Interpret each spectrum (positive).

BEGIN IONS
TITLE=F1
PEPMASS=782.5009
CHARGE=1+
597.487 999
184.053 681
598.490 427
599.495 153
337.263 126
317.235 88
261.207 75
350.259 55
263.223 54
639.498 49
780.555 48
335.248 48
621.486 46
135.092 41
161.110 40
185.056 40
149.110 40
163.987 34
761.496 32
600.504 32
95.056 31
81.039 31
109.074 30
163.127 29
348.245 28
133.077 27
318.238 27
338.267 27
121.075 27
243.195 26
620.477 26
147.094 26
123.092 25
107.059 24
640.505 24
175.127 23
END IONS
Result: PS 36:5, C42H72NO10P, [M+H]+; phosphatidylserine by its class-specific fragments. Sum composition; the individual chains are not resolved. RT 6.4 min.
Peak assignments: 639.498 C41H67O5+; 263.223 C14H31O4+; 261.207 C14H29O4+

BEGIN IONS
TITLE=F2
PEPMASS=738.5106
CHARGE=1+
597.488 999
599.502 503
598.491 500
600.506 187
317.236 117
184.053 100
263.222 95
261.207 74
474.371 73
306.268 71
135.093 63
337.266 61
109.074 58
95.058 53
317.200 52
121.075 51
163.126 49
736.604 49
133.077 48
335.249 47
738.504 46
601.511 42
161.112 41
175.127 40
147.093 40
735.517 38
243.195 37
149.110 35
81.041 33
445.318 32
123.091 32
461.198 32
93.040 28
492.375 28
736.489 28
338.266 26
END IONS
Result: [M+H]+ of PE 36:5, C41H72NO8P (rule-based lipid annotation). RT 6.4 min.
Peak assignments: 738.504 C41H73NO8P+ precursor; 599.502 C39H67O4+; 597.488 C39H65O4+; 474.371 C26H53NO4P+; 317.236 C20H31NO2+•; 263.222 C14H31O4+; 261.207 C14H29O4+

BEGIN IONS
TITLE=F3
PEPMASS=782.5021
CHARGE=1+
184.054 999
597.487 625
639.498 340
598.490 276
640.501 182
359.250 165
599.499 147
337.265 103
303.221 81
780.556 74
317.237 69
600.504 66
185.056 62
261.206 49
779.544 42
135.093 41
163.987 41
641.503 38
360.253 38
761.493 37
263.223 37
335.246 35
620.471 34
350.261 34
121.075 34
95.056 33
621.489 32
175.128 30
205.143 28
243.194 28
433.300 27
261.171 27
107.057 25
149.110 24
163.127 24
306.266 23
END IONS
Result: Fragments are those of a phosphatidylserine. Mass fits PS 36:5, C42H72NO10P, as [M+H]+. RT 6.4 min.
Peak assignments: 639.498 C41H67O5+; 261.206 C14H29O4+

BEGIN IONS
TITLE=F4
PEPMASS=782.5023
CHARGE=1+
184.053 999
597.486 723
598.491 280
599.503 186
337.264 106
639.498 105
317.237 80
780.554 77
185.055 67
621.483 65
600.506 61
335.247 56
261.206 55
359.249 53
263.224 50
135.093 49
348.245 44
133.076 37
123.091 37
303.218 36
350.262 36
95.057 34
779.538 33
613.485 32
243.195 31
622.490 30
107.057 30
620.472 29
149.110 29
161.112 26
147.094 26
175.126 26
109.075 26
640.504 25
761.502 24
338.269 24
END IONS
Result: phosphatidylserine; PS 36:5; C42H72NO10P; [M+H]+. Only the total of carbons and double bonds is known. RT 6.4 min.
Peak assignments: 639.498 C41H67O5+; 599.503 C39H67O4+; 261.206 C14H29O4+

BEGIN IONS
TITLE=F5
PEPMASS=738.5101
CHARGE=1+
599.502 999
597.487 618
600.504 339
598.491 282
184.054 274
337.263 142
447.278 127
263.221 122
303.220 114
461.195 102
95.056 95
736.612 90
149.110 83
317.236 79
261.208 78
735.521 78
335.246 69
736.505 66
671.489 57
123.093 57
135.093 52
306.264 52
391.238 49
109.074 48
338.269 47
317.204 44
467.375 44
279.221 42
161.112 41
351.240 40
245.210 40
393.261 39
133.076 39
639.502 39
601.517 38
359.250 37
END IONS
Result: phosphatidylethanolamine; PE 36:5; C41H72NO8P; [M+H]+. RT 6.4 min.
Peak assignments: 599.502 C39H67O4+; 597.487 C39H65O4+; 391.238 C23H36O3P+; 338.269 C20H36NO3+; 337.263 C20H35NO3+•; 306.264 C16H36NO4+; 303.220 C19H29NO2+•; 263.221 C14H31O4+

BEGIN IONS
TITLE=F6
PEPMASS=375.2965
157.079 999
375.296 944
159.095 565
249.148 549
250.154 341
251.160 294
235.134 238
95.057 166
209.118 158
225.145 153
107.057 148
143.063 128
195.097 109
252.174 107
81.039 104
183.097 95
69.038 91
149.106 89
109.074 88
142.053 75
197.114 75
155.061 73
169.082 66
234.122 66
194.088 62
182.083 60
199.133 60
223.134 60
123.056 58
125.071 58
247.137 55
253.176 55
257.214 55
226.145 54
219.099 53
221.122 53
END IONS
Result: No annotation. RT 6.6 min.

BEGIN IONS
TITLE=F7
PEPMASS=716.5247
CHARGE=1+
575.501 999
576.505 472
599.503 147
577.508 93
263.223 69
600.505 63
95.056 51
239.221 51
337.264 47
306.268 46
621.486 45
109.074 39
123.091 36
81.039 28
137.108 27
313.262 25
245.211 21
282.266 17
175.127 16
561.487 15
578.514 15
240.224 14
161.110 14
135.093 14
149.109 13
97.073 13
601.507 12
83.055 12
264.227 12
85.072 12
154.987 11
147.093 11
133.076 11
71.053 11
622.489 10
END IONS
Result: PE 34:2, C39H74NO8P, [M+H]+; phosphatidylethanolamine by its class-specific fragments. RT 6.8 min.
Peak assignments: 621.486 C34H70O7P+ loss of C5H5NO; 575.501 C37H67O4+; 263.223 C14H31O4+

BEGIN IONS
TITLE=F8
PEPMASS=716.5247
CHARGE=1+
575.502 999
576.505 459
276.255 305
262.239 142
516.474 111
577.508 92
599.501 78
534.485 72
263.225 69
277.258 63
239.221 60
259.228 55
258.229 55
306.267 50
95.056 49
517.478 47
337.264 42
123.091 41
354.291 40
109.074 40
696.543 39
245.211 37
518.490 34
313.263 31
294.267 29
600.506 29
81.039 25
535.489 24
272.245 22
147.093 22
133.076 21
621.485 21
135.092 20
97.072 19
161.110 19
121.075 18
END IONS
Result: Fragments are those of a phosphatidylethanolamine. Mass fits PE 34:2, C39H74NO8P, as [M+H]+. RT 6.9 min.
Peak assignments: 575.502 C37H67O4+; 534.485 C34H64NO3+; 262.239 C14H32NO3+; 259.228 C15H31O3+

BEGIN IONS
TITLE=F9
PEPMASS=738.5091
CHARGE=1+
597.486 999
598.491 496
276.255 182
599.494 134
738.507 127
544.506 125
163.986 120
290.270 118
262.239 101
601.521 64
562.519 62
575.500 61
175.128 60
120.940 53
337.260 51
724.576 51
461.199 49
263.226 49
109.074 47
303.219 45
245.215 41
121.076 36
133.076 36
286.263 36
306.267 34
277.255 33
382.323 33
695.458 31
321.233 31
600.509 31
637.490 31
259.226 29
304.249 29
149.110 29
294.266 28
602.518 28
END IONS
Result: phosphatidylethanolamine; PE 36:5; C41H72NO8P; [M+H]+. RT 7.3 min.
Peak assignments: 738.507 C41H73NO8P+ precursor; 601.521 C39H69O4+; 562.519 C36H68NO3+; 290.270 C16H36NO3+; 276.255 C15H34NO3+; 262.239 C14H32NO3+

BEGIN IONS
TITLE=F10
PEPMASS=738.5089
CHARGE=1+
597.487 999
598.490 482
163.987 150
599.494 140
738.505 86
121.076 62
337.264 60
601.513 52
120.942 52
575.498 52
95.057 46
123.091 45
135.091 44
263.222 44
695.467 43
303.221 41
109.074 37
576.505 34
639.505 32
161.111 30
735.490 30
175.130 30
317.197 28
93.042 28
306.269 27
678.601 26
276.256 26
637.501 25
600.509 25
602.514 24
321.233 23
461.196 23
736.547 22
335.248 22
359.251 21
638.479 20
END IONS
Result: [M+H]+ of PE 36:5, C41H72NO8P (rule-based lipid annotation). RT 7.4 min.
Peak assignments: 738.505 C41H73NO8P+ precursor; 695.467 C39H68O8P+ loss of C2H5N; 597.487 C39H65O4+; 263.222 C14H31O4+

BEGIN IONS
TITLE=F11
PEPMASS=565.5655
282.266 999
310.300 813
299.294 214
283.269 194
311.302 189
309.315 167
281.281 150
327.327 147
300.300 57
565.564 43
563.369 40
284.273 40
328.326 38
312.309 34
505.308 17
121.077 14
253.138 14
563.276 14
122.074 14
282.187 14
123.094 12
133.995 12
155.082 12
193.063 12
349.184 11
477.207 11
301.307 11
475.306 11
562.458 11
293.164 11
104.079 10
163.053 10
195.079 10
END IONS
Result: Unassigned. RT 7.4 min.

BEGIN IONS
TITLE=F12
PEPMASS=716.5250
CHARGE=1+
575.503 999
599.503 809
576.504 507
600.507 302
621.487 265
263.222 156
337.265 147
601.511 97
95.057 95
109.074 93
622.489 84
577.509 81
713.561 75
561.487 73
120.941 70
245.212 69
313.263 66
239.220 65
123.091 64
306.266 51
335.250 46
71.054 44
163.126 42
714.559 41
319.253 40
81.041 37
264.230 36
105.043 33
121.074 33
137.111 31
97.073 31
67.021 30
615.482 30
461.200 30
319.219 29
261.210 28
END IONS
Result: Level 3: PE 34:2 | C39H74NO8P | [M+H]+. Only the total of carbons and double bonds is known. RT 7.4 min.
Peak assignments: 621.487 C34H70O7P+ loss of C5H5NO; 575.503 C37H67O4+; 561.487 C36H65O4+; 263.222 C14H31O4+; 245.212 C14H29O3+

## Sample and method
Study organism: Several mushrooms species
Instrument: impact HD
Study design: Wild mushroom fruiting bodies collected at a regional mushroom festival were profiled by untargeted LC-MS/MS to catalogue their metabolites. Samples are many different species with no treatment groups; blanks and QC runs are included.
Run details: material: mushroom fruiting body tissue; setting: wild collected, mushroom festival, rural; extract: methanol
Data set: Mount Pisgah Mushrooms 2019 Samples
Accession: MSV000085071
